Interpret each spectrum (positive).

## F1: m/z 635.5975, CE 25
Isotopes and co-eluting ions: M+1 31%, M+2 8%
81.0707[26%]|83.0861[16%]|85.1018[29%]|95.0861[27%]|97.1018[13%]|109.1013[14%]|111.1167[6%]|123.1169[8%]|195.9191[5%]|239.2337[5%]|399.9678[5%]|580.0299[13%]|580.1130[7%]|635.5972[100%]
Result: Composition C41H79O4+; not identified further. Likely class: Glycerolipids. tR 17.3 min.

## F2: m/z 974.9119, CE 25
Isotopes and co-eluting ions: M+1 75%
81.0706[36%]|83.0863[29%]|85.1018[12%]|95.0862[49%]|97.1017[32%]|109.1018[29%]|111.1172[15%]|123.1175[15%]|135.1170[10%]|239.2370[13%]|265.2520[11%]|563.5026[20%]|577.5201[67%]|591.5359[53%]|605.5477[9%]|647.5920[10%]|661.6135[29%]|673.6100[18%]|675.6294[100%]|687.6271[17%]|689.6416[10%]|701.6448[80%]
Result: Main product ions: 591.5359 C38H71O4+, 577.5201 C37H69O4+. triacylglycerol; TG 59:2; C62H116O6; [M+NH4]+. Only the total of carbons and double bonds is known. tR 17.4 min.

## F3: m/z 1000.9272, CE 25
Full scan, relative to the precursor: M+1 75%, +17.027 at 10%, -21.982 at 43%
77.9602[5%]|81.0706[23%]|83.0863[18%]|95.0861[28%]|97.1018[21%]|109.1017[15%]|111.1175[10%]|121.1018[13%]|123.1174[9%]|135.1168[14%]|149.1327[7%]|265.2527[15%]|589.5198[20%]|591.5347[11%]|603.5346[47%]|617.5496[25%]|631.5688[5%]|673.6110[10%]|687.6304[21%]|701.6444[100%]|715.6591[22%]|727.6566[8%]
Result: Level 3: TG 61:3 | C64H118O6 | [M+NH4]+. tR 17.4 min.

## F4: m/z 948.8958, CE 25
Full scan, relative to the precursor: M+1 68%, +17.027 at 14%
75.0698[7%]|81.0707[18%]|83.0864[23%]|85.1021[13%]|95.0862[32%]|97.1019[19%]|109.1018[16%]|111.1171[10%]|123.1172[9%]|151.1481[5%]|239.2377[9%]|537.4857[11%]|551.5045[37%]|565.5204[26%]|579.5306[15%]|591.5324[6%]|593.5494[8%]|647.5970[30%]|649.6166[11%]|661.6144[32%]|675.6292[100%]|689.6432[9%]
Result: Level 3: TG 57:1 | C60H114O6 | [M+NH4]+. Sum composition; the individual chains are not resolved. tR 17.4 min.

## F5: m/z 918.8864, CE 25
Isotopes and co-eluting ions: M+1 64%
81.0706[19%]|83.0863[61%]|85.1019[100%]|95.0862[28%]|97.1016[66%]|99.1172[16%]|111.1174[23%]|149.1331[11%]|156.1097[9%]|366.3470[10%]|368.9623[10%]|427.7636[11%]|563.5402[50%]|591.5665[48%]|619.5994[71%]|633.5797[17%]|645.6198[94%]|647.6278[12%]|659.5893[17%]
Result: Fragments: 645.6198 C43H81O3+, 111.1174 C8H15+, 97.1016 C7H13+, 95.0862 C7H11+, 85.1019 C6H13+, 83.0863 C6H11+. C59H116NO5+; most likely C59H112O5 as [M+NH4]+. No structure assigned. tR 17.4 min.

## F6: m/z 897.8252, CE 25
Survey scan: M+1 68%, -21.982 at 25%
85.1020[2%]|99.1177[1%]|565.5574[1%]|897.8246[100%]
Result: Ion formula probably C57H110NaO5+. tR 17.4 min.

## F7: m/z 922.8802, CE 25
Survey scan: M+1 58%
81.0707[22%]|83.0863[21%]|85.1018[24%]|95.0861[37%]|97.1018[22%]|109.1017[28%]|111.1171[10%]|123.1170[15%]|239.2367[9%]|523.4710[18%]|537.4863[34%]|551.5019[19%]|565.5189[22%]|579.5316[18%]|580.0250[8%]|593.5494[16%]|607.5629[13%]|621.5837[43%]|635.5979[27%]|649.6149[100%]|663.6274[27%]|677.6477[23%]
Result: triacylglycerol; TG 55:0; C58H112O6; [M+NH4]+. tR 17.4 min.

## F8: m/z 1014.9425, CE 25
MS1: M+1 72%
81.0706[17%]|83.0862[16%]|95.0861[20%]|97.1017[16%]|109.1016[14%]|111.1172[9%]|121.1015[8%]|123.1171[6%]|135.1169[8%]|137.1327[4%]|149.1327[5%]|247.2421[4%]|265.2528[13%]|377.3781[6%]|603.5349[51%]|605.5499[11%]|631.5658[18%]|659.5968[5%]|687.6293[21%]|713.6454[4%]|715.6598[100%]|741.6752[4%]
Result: Lipid: TG 62:3 (C65H120O6, [M+NH4]+). tR 17.4 min.

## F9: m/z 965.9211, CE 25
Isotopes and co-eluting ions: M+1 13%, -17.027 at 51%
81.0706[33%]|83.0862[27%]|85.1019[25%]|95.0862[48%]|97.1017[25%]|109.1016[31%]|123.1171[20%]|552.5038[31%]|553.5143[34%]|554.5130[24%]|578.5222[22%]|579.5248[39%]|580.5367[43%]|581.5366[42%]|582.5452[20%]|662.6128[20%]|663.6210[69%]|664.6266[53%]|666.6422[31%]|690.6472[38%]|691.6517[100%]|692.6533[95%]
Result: Composition C60H121N2O6+; not identified further. Another ion of the same compound would help confirm this. tR 17.5 min.

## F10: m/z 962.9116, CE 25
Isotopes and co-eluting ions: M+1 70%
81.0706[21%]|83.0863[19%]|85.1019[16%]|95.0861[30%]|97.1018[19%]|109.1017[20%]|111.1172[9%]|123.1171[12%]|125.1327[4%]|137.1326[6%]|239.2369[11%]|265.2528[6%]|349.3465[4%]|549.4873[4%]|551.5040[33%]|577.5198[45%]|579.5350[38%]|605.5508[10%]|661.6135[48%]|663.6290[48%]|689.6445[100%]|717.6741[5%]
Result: [M+NH4]+ of TG 58:1, C61H116O6 (rule-based lipid annotation). Sum composition; the individual chains are not resolved. tR 17.5 min.

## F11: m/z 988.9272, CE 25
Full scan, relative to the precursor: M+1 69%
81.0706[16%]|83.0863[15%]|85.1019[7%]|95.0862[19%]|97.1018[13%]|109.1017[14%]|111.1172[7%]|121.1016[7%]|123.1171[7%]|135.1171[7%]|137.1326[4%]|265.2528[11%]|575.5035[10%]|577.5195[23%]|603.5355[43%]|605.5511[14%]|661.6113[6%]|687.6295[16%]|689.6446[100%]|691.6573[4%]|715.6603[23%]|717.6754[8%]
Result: Level 3: TG 60:2 | C63H118O6 | [M+NH4]+. Only the total of carbons and double bonds is known. tR 17.5 min.

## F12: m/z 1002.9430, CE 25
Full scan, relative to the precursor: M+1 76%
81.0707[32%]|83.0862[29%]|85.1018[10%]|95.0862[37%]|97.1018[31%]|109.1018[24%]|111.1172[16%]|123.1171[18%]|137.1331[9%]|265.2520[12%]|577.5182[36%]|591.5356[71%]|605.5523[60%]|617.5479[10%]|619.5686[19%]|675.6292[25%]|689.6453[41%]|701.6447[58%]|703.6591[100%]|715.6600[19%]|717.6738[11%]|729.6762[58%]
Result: Fragment formulas: 605.5523 C39H73O4+, 97.1018 C7H13+, 95.0862 C7H11+, 81.0707 C6H9+. Lipid: TG 61:2 (C64H120O6, [M+NH4]+). Sum composition; the individual chains are not resolved. tR 17.5 min.

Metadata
Source: Homo sapiens
Acquired on: Thermo Q Exactive Orbitrap
Sample metadata: a blank or control run
Sample metadata: genotype: control shRNA (shNC); extract: methanol-chloroform lipid extraction; method: positive ion mode; material: renal cancer cells; strain: RCC4; medium: DMEM with 10% fetal bovine serum
Title: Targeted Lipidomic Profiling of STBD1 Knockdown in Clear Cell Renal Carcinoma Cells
